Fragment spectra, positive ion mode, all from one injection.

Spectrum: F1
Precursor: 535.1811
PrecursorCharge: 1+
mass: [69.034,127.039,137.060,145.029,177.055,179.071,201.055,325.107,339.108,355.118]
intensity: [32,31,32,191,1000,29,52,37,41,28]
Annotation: Ion formula C26H31O12+; adduct and structure open. (p = 0.99). It comes off at 2.1 min. Energy setting: 30.
Annotated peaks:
  145.029 = C9H5O2+
  177.055 = C10H9O3+
  201.055 = C12H9O3+
  339.108 = C16H19O8+

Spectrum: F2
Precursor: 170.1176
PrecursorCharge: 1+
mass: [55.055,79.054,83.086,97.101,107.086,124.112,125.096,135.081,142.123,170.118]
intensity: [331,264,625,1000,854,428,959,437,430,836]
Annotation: Ion formula C9H16NO2+; adduct and structure open. (p = 1.00). It comes off at 2.1 min. Energy setting: 30.
Annotated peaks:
  55.055 = C4H7+
  79.054 = C6H7+ loss of C3H9NO2
  83.086 = C6H11+ loss of C3H5NO2
  97.101 = C7H13+ loss of C2H3NO2
  107.086 = C8H11+ loss of CH5NO2
  124.112 = C8H14N+ loss of CH2O2
  125.096 = C8H13O+ loss of CH3NO
  135.081 = C9H11O+ loss of H2O + NH3
  142.123 = C8H16NO+ loss of CO
  170.118 = C9H16NO2+ precursor

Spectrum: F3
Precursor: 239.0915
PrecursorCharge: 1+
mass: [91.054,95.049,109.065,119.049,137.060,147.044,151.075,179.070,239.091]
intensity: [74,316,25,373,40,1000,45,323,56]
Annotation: Ion formula C12H15O5+; adduct and structure open. (p = 1.00). It comes off at 2.1 min. Energy setting: 30.
Annotated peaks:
  91.054 = C7H7+
  95.049 = C6H7O+
  119.049 = C8H7O+
  147.044 = C9H7O2+ loss of C3H8O3
  151.075 = C9H11O2+ loss of C3H4O3
  179.070 = C10H11O3+ loss of C2H4O2
  239.091 = C12H15O5+ precursor

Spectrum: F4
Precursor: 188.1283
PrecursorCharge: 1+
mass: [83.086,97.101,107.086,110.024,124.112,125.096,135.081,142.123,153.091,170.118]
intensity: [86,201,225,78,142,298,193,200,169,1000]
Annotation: Ion C9H18NO3+, likely [M+H]+ of C9H17NO3; structure open. Class: Fatty Acyls. (p = 0.98). It comes off at 2.1 min. Energy setting: 30.
Annotated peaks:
  83.086 = C6H11+
  97.101 = C7H13+ loss of C2H5NO3
  107.086 = C8H11+ loss of CH7NO3
  124.112 = C8H14N+ loss of CH2O2 + H2O
  125.096 = C8H13O+ loss of CH5NO2
  135.081 = C9H11O+ loss of 2 H2O + NH3
  142.123 = C8H16NO+ loss of CH2O2
  153.091 = C9H13O2+ loss of H2O + NH3
  170.118 = C9H16NO2+ loss of H2O
Ranked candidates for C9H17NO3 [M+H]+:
  9-amino-9-oxononanoic acid, NC(=O)CCCCCCCC(=O)O, p=35%
  8-amino-7-oxononanoic acid, CC(N)C(=O)CCCCCC(=O)O, p=7%
  8-amino-2-methyl-8-oxooctanoic acid, CC(CCCCCC(N)=O)C(=O)O, p=5%
  something else, p=53%

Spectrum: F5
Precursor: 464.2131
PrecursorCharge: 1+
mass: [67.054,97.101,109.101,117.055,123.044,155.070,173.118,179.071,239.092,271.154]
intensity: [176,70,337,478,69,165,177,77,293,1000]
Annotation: Tentative composition C20H34NO11+. (p = 0.66). It comes off at 2.1 min. Energy setting: 30.
Annotated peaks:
  67.054 = C5H7+
  97.101 = C7H13+
  109.101 = C8H13+
  117.055 = C5H9O3+
  123.044 = C7H7O2+
  155.070 = C8H11O3+
  173.118 = C9H17O3+
  179.071 = C10H11O3+
  239.092 = C12H15O5+
  271.154 = C14H23O5+

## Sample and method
Organism: Arabidopsis thaliana
Acquired on: Thermo Q Exactive HF hybrid Orbitrap
Sample: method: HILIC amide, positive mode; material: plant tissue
Title: Arabidopsis Nit1 knockout metabolomics
Accession: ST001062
